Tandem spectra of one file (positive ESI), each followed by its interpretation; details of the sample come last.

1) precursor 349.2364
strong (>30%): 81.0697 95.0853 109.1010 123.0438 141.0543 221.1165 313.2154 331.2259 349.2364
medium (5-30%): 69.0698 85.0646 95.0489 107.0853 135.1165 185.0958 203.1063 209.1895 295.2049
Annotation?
Ion C21H33O4+, likely [M+H]+ of C21H32O4; structure open. Class: Prenol lipids. (p = 0.81). Retention 5.5 min.
Assigned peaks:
  69.0698 = C5H9+
  81.0697 = C6H9+
  85.0646 = C5H9O+
  95.0489 = C6H7O+
  95.0853 = C7H11+
  107.0853 = C8H11+
  109.1010 = C8H13+
  123.0438 = C7H7O2+
  135.1165 = C10H15+
  141.0543 = C7H9O3+
  185.0958 = C13H13O+ (C8H20O3 lost)
  203.1063 = C13H15O2+ (C8H18O2 lost)
  209.1895 = C14H25O+ (C7H8O3 lost)
  221.1165 = C13H17O3+ (C8H16O lost)
  295.2049 = C21H27O+ (3 H2O lost)
  313.2154 = C21H29O2+ (2 H2O lost)
  331.2259 = C21H31O3+ (H2O lost)
  349.2364 = precursor

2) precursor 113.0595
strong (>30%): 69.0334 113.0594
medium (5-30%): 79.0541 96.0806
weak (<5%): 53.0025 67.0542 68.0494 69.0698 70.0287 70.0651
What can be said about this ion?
Ion formula C6H9O2+; adduct and structure open. (p = 1.00). Retention 5.5 min.
Chance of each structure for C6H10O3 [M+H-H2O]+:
  (Hydroxyethyl)methacrylate, C=C(C)C(=O)OCCO, p=0.39
  other, p=0.61
Assigned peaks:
  67.0542 = C5H7+ (CH2O2 lost)
  69.0334 = C4H5O+ (C2H4O lost)
  69.0698 = C5H9+ (CO2 lost)
  113.0594 = precursor

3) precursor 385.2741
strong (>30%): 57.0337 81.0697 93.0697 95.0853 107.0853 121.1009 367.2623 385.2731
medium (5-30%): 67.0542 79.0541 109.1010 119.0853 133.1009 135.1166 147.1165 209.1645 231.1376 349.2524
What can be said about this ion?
Ion formula C25H37O3+; adduct and structure open. (p = 1.00). Retention 5.3 min.
Assigned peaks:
  57.0337 = C3H5O+
  67.0542 = C5H7+
  79.0541 = C6H7+
  81.0697 = C6H9+
  93.0697 = C7H9+
  95.0853 = C7H11+
  107.0853 = C8H11+
  109.1010 = C8H13+
  119.0853 = C9H11+
  133.1009 = C10H13+
  135.1166 = C10H15+
  147.1165 = C11H15+
  231.1376 = C15H19O2+ (C10H18O lost)
  349.2524 = C25H33O+ (2 H2O lost)
  367.2623 = C25H35O2+ (H2O lost)
  385.2731 = precursor

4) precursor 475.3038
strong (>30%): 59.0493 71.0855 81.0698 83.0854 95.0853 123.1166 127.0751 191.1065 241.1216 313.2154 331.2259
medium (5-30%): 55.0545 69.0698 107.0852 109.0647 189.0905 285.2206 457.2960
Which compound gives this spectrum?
Ion formula probably C28H43O6+. (p = 0.81). Retention 5.6 min.
Assigned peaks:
  55.0545 = C4H7+
  59.0493 = C3H7O+
  69.0698 = C5H9+
  71.0855 = C5H11+
  81.0698 = C6H9+
  83.0854 = C6H11+
  95.0853 = C7H11+
  107.0852 = C8H11+
  109.0647 = C7H9O+
  123.1166 = C9H15+
  127.0751 = C7H11O2+
  189.0905 = C12H13O2+
  191.1065 = C12H15O2+
  241.1216 = C16H17O2+
  285.2206 = C20H29O+ (C8H14O5 lost)
  313.2154 = C21H29O2+ (C7H14O4 lost)
  331.2259 = C21H31O3+ (C7H12O3 lost)

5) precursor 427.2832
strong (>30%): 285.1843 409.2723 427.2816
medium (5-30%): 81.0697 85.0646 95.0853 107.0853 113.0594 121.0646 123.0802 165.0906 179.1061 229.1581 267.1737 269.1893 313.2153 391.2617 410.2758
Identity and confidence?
Ion formula C27H39O4+; adduct and structure open. (p = 1.00). Retention 5.4 min.
Assigned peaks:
  81.0697 = C6H9+
  85.0646 = C5H9O+
  95.0853 = C7H11+
  107.0853 = C8H11+
  113.0594 = C6H9O2+
  121.0646 = C8H9O+
  123.0802 = C8H11O+
  165.0906 = C10H13O2+
  179.1061 = C11H15O2+
  229.1581 = C16H21O+ (C11H18O3 lost)
  267.1737 = C19H23O+ (C8H16O3 lost)
  269.1893 = C19H25O+ (C8H14O3 lost)
  285.1843 = C19H25O2+ (C8H14O2 lost)
  313.2153 = C21H29O2+ (C6H10O2 lost)
  391.2617 = C27H35O2+ (2 H2O lost)
  409.2723 = C27H37O3+ (H2O lost)
  427.2816 = precursor

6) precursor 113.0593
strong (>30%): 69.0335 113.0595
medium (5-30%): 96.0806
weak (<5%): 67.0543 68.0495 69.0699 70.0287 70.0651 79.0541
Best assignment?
Ion formula C6H9O2+; adduct and structure open. (p = 1.00). Retention 5.6 min.
Chance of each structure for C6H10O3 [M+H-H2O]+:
  (Hydroxyethyl)methacrylate, C=C(C)C(=O)OCCO, p=0.39
  other, p=0.61
Assigned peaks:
  69.0335 = C4H5O+ (C2H4O lost)
  113.0595 = precursor

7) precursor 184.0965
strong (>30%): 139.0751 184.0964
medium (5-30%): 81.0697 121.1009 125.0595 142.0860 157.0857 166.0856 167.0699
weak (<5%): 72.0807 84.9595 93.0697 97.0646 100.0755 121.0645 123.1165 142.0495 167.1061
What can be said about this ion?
Ion C9H14NO3+, likely [M+H]+ of C9H13NO3; structure open. (p = 0.93). Retention 5.5 min.
Chance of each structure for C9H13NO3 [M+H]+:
  3-Aipta, CC(=O)C1=C(O)C(C(C)C)NC1=O, p=0.20
  other, p=0.80
Assigned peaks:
  72.0807 = C4H10N+ (C5H4O3 lost)
  81.0697 = C6H9+ (C3H5NO3 lost)
  93.0697 = C7H9+ (C2H5NO3 lost)
  97.0646 = C6H9O+ (C3H5NO2 lost)
  100.0755 = C5H10NO+ (C4H4O2 lost)
  121.0645 = C8H9O+ (CH5NO2 lost)
  125.0595 = C7H9O2+ (C2H5NO lost)
  139.0751 = C8H11O2+ (CH3NO lost)
  142.0495 = C6H8NO3+ (C3H6 lost)
  142.0860 = C7H12NO2+ (C2H2O lost)
  157.0857 = C8H13O3+ (HCN lost)
  166.0856 = C9H12NO2+ (H2O lost)
  167.0699 = C9H11O3+ (NH3 lost)
  184.0964 = precursor

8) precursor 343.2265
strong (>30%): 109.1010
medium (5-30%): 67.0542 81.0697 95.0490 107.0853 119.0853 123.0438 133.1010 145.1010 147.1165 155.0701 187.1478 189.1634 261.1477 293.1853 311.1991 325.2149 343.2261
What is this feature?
Ion formula C22H31O3+; adduct and structure open. Class: Prenol lipids. (p = 1.00). Retention 5.6 min.
Assigned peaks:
  67.0542 = C5H7+
  81.0697 = C6H9+
  95.0490 = C6H7O+
  107.0853 = C8H11+
  109.1010 = C8H13+
  119.0853 = C9H11+
  123.0438 = C7H7O2+
  133.1010 = C10H13+
  145.1010 = C11H13+ (C11H18O3 lost)
  147.1165 = C11H15+ (C11H16O3 lost)
  155.0701 = C8H11O3+ (C14H20 lost)
  187.1478 = C14H19+ (C8H12O3 lost)
  189.1634 = C14H21+ (C8H10O3 lost)
  261.1477 = C16H21O3+ (C6H10 lost)
  311.1991 = C21H27O2+ (CH4O lost)
  325.2149 = C22H29O2+ (H2O lost)
  343.2261 = precursor

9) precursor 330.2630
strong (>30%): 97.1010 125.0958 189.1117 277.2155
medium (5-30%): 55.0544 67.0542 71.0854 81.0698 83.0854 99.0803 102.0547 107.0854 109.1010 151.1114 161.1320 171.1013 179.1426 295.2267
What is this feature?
Ion formula C18H36NO4+; adduct and structure open. Class: Fatty Acyls. (p = 1.00). Retention 5.6 min.
Assigned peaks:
  55.0544 = C4H7+
  67.0542 = C5H7+
  71.0854 = C5H11+
  81.0698 = C6H9+
  83.0854 = C6H11+
  97.1010 = C7H13+
  99.0803 = C6H11O+
  107.0854 = C8H11+
  109.1010 = C8H13+
  125.0958 = C8H13O+
  151.1114 = C10H15O+ (C8H21NO3 lost)
  161.1320 = C12H17+ (C6H19NO4 lost)
  171.1013 = C9H15O3+ (C9H21NO lost)
  179.1426 = C12H19O+ (C6H17NO3 lost)
  189.1117 = C9H17O4+ (C9H19N lost)
  277.2155 = C18H29O2+ (2 H2O + NH3 lost)
  295.2267 = C18H31O3+ (H2O + NH3 lost)

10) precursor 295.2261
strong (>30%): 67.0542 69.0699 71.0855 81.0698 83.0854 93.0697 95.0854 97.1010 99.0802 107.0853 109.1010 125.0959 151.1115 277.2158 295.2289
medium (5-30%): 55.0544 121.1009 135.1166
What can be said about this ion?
Ion formula C18H31O3+; adduct and structure open. (p = 1.00). Retention 5.7 min.
Assigned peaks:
  55.0544 = C4H7+
  67.0542 = C5H7+
  69.0699 = C5H9+
  71.0855 = C5H11+
  81.0698 = C6H9+
  83.0854 = C6H11+
  93.0697 = C7H9+
  95.0854 = C7H11+
  97.1010 = C7H13+ (C11H18O3 lost)
  99.0802 = C6H11O+ (C12H20O2 lost)
  107.0853 = C8H11+ (C10H20O3 lost)
  109.1010 = C8H13+ (C10H18O3 lost)
  125.0959 = C8H13O+ (C10H18O2 lost)
  135.1166 = C10H15+ (C8H16O3 lost)
  151.1115 = C10H15O+ (C8H16O2 lost)
  277.2158 = C18H29O2+ (H2O lost)
  295.2289 = precursor

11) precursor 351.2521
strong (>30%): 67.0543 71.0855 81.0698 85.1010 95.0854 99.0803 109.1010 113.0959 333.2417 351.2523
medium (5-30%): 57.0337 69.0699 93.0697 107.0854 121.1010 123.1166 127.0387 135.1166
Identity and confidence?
Ion formula C21H35O4+; adduct and structure open. (p = 1.00). Retention 5.3 min.
Assigned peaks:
  57.0337 = C3H5O+
  67.0543 = C5H7+
  69.0699 = C5H9+
  71.0855 = C5H11+
  81.0698 = C6H9+
  85.1010 = C6H13+
  93.0697 = C7H9+
  95.0854 = C7H11+
  99.0803 = C6H11O+
  107.0854 = C8H11+
  109.1010 = C8H13+
  113.0959 = C7H13O+
  123.1166 = C9H15+
  127.0387 = C6H7O3+
  135.1166 = C10H15+
  333.2417 = C21H33O3+ (H2O lost)
  351.2523 = precursor

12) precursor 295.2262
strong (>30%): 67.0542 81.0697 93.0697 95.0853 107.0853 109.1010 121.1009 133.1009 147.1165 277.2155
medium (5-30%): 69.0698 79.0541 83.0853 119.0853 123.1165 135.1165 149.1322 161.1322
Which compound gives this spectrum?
Ion formula C18H31O3+; adduct and structure open. (p = 1.00). Retention 5.5 min.
Assigned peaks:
  67.0542 = C5H7+
  69.0698 = C5H9+
  79.0541 = C6H7+
  81.0697 = C6H9+
  83.0853 = C6H11+
  93.0697 = C7H9+
  95.0853 = C7H11+
  107.0853 = C8H11+ (C10H20O3 lost)
  109.1010 = C8H13+ (C10H18O3 lost)
  119.0853 = C9H11+ (C9H20O3 lost)
  123.1165 = C9H15+ (C9H16O3 lost)
  133.1009 = C10H13+ (C8H18O3 lost)
  135.1165 = C10H15+ (C8H16O3 lost)
  147.1165 = C11H15+ (C7H16O3 lost)
  149.1322 = C11H17+ (C7H14O3 lost)
  161.1322 = C12H17+ (C6H14O3 lost)
  277.2155 = C18H29O2+ (H2O lost)

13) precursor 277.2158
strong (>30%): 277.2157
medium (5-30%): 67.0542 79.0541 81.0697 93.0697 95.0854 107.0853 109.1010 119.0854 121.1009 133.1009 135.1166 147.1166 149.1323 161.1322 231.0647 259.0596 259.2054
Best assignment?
Ion formula C18H29O2+; adduct and structure open. (p = 1.00). Retention 5.6 min.
Assigned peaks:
  67.0542 = C5H7+
  79.0541 = C6H7+ (C12H22O2 lost)
  81.0697 = C6H9+ (C12H20O2 lost)
  93.0697 = C7H9+ (C11H20O2 lost)
  95.0854 = C7H11+ (C11H18O2 lost)
  107.0853 = C8H11+ (C10H18O2 lost)
  109.1010 = C8H13+ (C10H16O2 lost)
  119.0854 = C9H11+ (C9H18O2 lost)
  133.1009 = C10H13+ (C8H16O2 lost)
  135.1166 = C10H15+ (C8H14O2 lost)
  147.1166 = C11H15+ (C7H14O2 lost)
  149.1323 = C11H17+ (C7H12O2 lost)
  161.1322 = C12H17+ (C6H12O2 lost)
  259.2054 = C18H27O+ (H2O lost)
  277.2157 = precursor

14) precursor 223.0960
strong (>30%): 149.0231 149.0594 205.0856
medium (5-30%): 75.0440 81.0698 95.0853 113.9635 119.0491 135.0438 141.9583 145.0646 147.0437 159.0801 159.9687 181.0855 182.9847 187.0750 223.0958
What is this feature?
Ion C12H15O4+, likely [M+H]+ of C12H14O4; structure open. (p = 0.97). Retention 5.5 min.
Assigned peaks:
  75.0440 = C3H7O2+ (C9H8O2 lost)
  81.0698 = C6H9+ (C6H6O4 lost)
  95.0853 = C7H11+ (C5H4O4 lost)
  119.0491 = C8H7O+ (C4H8O3 lost)
  135.0438 = C8H7O2+ (C4H8O2 lost)
  145.0646 = C10H9O+ (C2H6O3 lost)
  147.0437 = C9H7O2+ (C3H8O2 lost)
  149.0231 = C8H5O3+ (C4H10O lost)
  149.0594 = C9H9O2+ (C3H6O2 lost)
  159.0801 = C11H11O+ (CH2O2 + H2O lost)
  181.0855 = C10H13O3+ (C2H2O lost)
  187.0750 = C12H11O2+ (2 H2O lost)
  205.0856 = C12H13O3+ (H2O lost)
  223.0958 = precursor

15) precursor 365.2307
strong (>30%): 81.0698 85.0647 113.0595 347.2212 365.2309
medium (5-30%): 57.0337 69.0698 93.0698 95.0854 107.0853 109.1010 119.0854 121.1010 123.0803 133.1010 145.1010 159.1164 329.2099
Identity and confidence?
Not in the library, but it fragments like Alfaxalone (CC(=O)C1CCC2C3CCC4CC(O)CCC4(C)C3C(=O)CC12C) offset by +31.9898 = +O2. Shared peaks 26, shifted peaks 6. Ion C21H33O5+, neutral C21H32O5. The scaffold is a hypothesis. Retention 5.3 min.
Assigned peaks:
  69.0698 = C5H9+
  81.0698 = C6H9+
  85.0647 = C5H9O+
  93.0698 = C7H9+
  95.0854 = C7H11+
  107.0853 = C8H11+
  109.1010 = C8H13+
  113.0595 = C6H9O2+
  119.0854 = C9H11+
  123.0803 = C8H11O+
  133.1010 = C10H13+
  145.1010 = C11H13+
  159.1164 = C12H15+
  329.2099 = C21H29O3+ (2 H2O lost)
  347.2212 = C21H31O4+ (H2O lost)
  365.2309 = precursor

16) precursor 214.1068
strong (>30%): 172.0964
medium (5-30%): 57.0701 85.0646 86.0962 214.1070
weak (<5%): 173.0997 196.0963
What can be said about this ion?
Ion formula C10H16NO4+; adduct and structure open. (p = 1.00). Retention 5.4 min.
Assigned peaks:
  57.0701 = C4H9+ (C6H7NO4 lost)
  85.0646 = C5H9O+ (C5H7NO3 lost)
  86.0962 = C5H12N+ (C5H4O4 lost)
  172.0964 = C8H14NO3+ (C2H2O lost)
  196.0963 = C10H14NO3+ (H2O lost)
  214.1070 = precursor

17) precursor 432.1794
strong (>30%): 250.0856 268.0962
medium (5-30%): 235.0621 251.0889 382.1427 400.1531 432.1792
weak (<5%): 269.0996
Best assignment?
Ion formula C26H26NO5+; adduct and structure open. (p = 0.94). Retention 5.4 min.
Assigned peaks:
  250.0856 = C16H12NO2+ (C10H14O3 lost)
  268.0962 = C16H14NO3+ (C10H12O2 lost)
  382.1427 = C25H20NO3+ (CH6O2 lost)
  400.1531 = C25H22NO4+ (CH4O lost)
  432.1792 = precursor

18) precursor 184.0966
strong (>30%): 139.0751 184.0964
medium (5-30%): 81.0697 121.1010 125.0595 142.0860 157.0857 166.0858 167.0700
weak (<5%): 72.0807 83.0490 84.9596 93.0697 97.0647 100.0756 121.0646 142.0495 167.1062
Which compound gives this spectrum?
Ion C9H14NO3+, likely [M+H]+ of C9H13NO3; structure open. (p = 0.90). Retention 5.3 min.
Chance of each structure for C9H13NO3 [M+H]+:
  3-Aipta, CC(=O)C1=C(O)C(C(C)C)NC1=O, p=0.15
  other, p=0.85
Assigned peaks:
  72.0807 = C4H10N+ (C5H4O3 lost)
  81.0697 = C6H9+ (C3H5NO3 lost)
  83.0490 = C5H7O+ (C4H7NO2 lost)
  93.0697 = C7H9+ (C2H5NO3 lost)
  97.0647 = C6H9O+ (C3H5NO2 lost)
  100.0756 = C5H10NO+ (C4H4O2 lost)
  121.0646 = C8H9O+ (CH5NO2 lost)
  125.0595 = C7H9O2+ (C2H5NO lost)
  139.0751 = C8H11O2+ (CH3NO lost)
  142.0495 = C6H8NO3+ (C3H6 lost)
  142.0860 = C7H12NO2+ (C2H2O lost)
  157.0857 = C8H13O3+ (HCN lost)
  166.0858 = C9H12NO2+ (H2O lost)
  167.0700 = C9H11O3+ (NH3 lost)
  184.0964 = precursor

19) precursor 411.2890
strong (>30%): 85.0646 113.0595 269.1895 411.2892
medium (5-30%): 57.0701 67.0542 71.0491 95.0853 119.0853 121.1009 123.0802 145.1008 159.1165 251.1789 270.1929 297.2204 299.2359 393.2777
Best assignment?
Ion formula C27H39O3+; adduct and structure open. Class: Steroids and steroid derivatives. (p = 1.00). Retention 5.5 min.
Assigned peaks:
  57.0701 = C4H9+
  67.0542 = C5H7+
  71.0491 = C4H7O+
  85.0646 = C5H9O+
  95.0853 = C7H11+
  113.0595 = C6H9O2+
  119.0853 = C9H11+
  123.0802 = C8H11O+
  145.1008 = C11H13+
  159.1165 = C12H15+
  251.1789 = C19H23+ (C8H16O3 lost)
  269.1895 = C19H25O+ (C8H14O2 lost)
  297.2204 = C21H29O+ (C6H10O2 lost)
  299.2359 = C21H31O+ (C6H8O2 lost)
  393.2777 = C27H37O2+ (H2O lost)
  411.2892 = precursor

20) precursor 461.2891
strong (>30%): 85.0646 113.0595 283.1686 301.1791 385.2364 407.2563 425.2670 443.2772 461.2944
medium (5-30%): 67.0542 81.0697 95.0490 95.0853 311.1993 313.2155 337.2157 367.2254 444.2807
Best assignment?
Ion formula C27H41O6+; adduct and structure open. (p = 1.00). Retention 5.3 min.
Assigned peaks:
  67.0542 = C5H7+
  81.0697 = C6H9+
  85.0646 = C5H9O+
  95.0490 = C6H7O+
  95.0853 = C7H11+
  113.0595 = C6H9O2+
  283.1686 = C19H23O2+ (C8H18O4 lost)
  301.1791 = C19H25O3+ (C8H16O3 lost)
  311.1993 = C21H27O2+ (C6H14O4 lost)
  313.2155 = C21H29O2+ (C6H12O4 lost)
  367.2254 = C24H31O3+ (C3H10O3 lost)
  385.2364 = C24H33O4+ (C3H8O2 lost)
  407.2563 = C27H35O3+ (3 H2O lost)
  425.2670 = C27H37O4+ (2 H2O lost)
  443.2772 = C27H39O5+ (H2O lost)
  461.2944 = precursor

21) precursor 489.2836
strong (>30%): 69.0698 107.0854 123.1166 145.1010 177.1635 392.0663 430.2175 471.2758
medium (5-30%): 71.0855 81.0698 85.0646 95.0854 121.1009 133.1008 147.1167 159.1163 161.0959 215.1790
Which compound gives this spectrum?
Ion formula C28H41O7+; adduct and structure open. (p = 1.00). Retention 5.5 min.
Assigned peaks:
  69.0698 = C5H9+
  71.0855 = C5H11+
  81.0698 = C6H9+
  85.0646 = C5H9O+
  95.0854 = C7H11+
  107.0854 = C8H11+
  123.1166 = C9H15+
  133.1008 = C10H13+
  145.1010 = C11H13+
  147.1167 = C11H15+
  159.1163 = C12H15+
  161.0959 = C11H13O+
  177.1635 = C13H21+
  215.1790 = C16H23+

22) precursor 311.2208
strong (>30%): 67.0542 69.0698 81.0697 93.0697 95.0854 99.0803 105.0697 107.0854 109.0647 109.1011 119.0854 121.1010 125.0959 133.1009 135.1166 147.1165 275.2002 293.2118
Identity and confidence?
Ion formula C18H31O4+; adduct and structure open. (p = 1.00). Retention 5.6 min.
Assigned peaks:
  67.0542 = C5H7+
  69.0698 = C5H9+
  81.0697 = C6H9+
  93.0697 = C7H9+
  95.0854 = C7H11+
  99.0803 = C6H11O+
  105.0697 = C8H9+
  107.0854 = C8H11+
  109.0647 = C7H9O+
  109.1011 = C8H13+
  119.0854 = C9H11+ (C9H20O4 lost)
  125.0959 = C8H13O+ (C10H18O3 lost)
  133.1009 = C10H13+ (C8H18O4 lost)
  135.1166 = C10H15+ (C8H16O4 lost)
  147.1165 = C11H15+ (C7H16O4 lost)
  275.2002 = C18H27O2+ (2 H2O lost)

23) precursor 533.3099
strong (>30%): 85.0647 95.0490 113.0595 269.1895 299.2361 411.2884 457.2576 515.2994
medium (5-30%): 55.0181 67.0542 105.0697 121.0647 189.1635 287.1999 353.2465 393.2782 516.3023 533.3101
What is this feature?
Ion formula C30H45O8+; adduct and structure open. (p = 0.99). Retention 5.4 min.
Assigned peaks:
  55.0181 = C3H3O+
  67.0542 = C5H7+
  85.0647 = C5H9O+
  95.0490 = C6H7O+
  105.0697 = C8H9+
  113.0595 = C6H9O2+
  121.0647 = C8H9O+
  189.1635 = C14H21+
  269.1895 = C19H25O+
  287.1999 = C19H27O2+
  299.2361 = C21H31O+
  353.2465 = C24H33O2+ (C6H12O6 lost)
  393.2782 = C27H37O2+ (C3H8O6 lost)
  411.2884 = C27H39O3+ (C3H6O5 lost)
  457.2576 = C27H37O6+ (C3H8O2 lost)
  515.2994 = C30H43O7+ (H2O lost)
  533.3101 = precursor

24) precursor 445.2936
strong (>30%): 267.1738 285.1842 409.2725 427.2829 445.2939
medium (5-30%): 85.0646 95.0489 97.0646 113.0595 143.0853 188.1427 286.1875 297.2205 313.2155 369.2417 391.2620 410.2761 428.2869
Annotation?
Ion formula C27H41O5+; adduct and structure open. (p = 1.00). Retention 5.4 min.
Assigned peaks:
  85.0646 = C5H9O+
  95.0489 = C6H7O+
  97.0646 = C6H9O+
  113.0595 = C6H9O2+
  143.0853 = C11H11+
  267.1738 = C19H23O+ (C8H18O4 lost)
  285.1842 = C19H25O2+ (C8H16O3 lost)
  297.2205 = C21H29O+ (C6H12O4 lost)
  313.2155 = C21H29O2+ (C6H12O3 lost)
  369.2417 = C24H33O3+ (C3H8O2 lost)
  391.2620 = C27H35O2+ (3 H2O lost)
  409.2725 = C27H37O3+ (2 H2O lost)
  427.2829 = C27H39O4+ (H2O lost)
  445.2939 = precursor

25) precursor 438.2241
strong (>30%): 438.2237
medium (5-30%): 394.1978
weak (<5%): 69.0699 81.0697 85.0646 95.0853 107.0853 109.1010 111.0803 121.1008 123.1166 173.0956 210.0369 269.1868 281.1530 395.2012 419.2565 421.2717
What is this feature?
Ion C24H33NNaO5+, likely [M+Na]+ of C24H33NO5; structure open. (p = 0.92). Retention 5.3 min.
Assigned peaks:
  69.0699 = C5H9+
  81.0697 = C6H9+
  85.0646 = C5H9O+
  95.0853 = C7H11+
  107.0853 = C8H11+
  109.1010 = C8H13+
  111.0803 = C7H11O+
  123.1166 = C9H15+
  173.0956 = C12H13O+
  210.0369 = C7H9NNaO5+
  269.1868 = C17H26NaO+ (C7H7NO4 lost)
  281.1530 = C19H21O2+ (C5H12NNaO3 lost)
  394.1978 = C22H29NNaO4+ (C2H4O lost)
  438.2237 = precursor

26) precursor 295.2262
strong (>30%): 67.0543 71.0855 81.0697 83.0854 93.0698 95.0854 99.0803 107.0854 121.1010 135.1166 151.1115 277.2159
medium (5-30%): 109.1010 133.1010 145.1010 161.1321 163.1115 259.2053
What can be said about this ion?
Ion formula C18H31O3+; adduct and structure open. (p = 1.00). Retention 5.3 min.
Assigned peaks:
  67.0543 = C5H7+
  71.0855 = C5H11+
  81.0697 = C6H9+
  83.0854 = C6H11+
  93.0698 = C7H9+
  95.0854 = C7H11+
  99.0803 = C6H11O+ (C12H20O2 lost)
  107.0854 = C8H11+ (C10H20O3 lost)
  109.1010 = C8H13+ (C10H18O3 lost)
  133.1010 = C10H13+ (C8H18O3 lost)
  135.1166 = C10H15+ (C8H16O3 lost)
  145.1010 = C11H13+ (C7H18O3 lost)
  151.1115 = C10H15O+ (C8H16O2 lost)
  161.1321 = C12H17+ (C6H14O3 lost)
  163.1115 = C11H15O+ (C7H16O2 lost)
  259.2053 = C18H27O+ (2 H2O lost)
  277.2159 = C18H29O2+ (H2O lost)

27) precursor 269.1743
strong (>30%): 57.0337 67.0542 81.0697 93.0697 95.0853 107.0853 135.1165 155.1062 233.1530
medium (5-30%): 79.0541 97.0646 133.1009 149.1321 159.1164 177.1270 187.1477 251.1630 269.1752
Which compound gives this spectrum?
Ion formula C15H25O4+; adduct and structure open. (p = 1.00). Retention 5.6 min.
Assigned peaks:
  57.0337 = C3H5O+
  67.0542 = C5H7+
  79.0541 = C6H7+ (C9H18O4 lost)
  81.0697 = C6H9+ (C9H16O4 lost)
  93.0697 = C7H9+ (C8H16O4 lost)
  95.0853 = C7H11+ (C8H14O4 lost)
  97.0646 = C6H9O+ (C9H16O3 lost)
  107.0853 = C8H11+ (C7H14O4 lost)
  133.1009 = C10H13+ (C5H12O4 lost)
  135.1165 = C10H15+ (C5H10O4 lost)
  149.1321 = C11H17+ (C4H8O4 lost)
  155.1062 = C9H15O2+ (C6H10O2 lost)
  159.1164 = C12H15+ (C3H10O4 lost)
  177.1270 = C12H17O+ (C3H8O3 lost)
  187.1477 = C14H19+ (CH6O4 lost)
  233.1530 = C15H21O2+ (2 H2O lost)
  251.1630 = C15H23O3+ (H2O lost)
  269.1752 = precursor

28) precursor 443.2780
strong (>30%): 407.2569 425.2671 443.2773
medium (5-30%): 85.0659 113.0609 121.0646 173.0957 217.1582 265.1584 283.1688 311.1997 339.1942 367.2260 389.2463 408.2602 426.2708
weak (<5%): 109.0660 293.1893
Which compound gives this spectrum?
Ion formula C27H39O5+; adduct and structure open. (p = 1.00). Retention 5.5 min.
Assigned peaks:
  121.0646 = C8H9O+
  173.0957 = C12H13O+
  217.1582 = C15H21O+
  265.1584 = C19H21O+ (C8H18O4 lost)
  283.1688 = C19H23O2+ (C8H16O3 lost)
  293.1893 = C21H25O+ (C6H14O4 lost)
  311.1997 = C21H27O2+ (C6H12O3 lost)
  339.1942 = C22H27O3+ (C5H12O2 lost)
  367.2260 = C24H31O3+ (C3H8O2 lost)
  389.2463 = C27H33O2+ (3 H2O lost)
  407.2569 = C27H35O3+ (2 H2O lost)
  425.2671 = C27H37O4+ (H2O lost)
  443.2773 = precursor

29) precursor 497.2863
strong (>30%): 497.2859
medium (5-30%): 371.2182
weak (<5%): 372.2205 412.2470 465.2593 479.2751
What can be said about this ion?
Ion C28H42NaO6+, likely [M+Na]+ of C28H42O6; structure open. (p = 0.96). Retention 5.6 min.
Assigned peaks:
  371.2182 = C21H32NaO4+ (C7H10O2 lost)
  465.2593 = C27H38NaO5+ (CH4O lost)
  479.2751 = C28H40NaO5+ (H2O lost)
  497.2859 = precursor

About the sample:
Source: Alternaria
Acquired on: Q Exactive
Sample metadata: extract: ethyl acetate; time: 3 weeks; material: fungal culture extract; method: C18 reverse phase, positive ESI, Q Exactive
Project: Chemical and Genetic Fungal Diversity
Tags: LCMS, ALTERNARIA
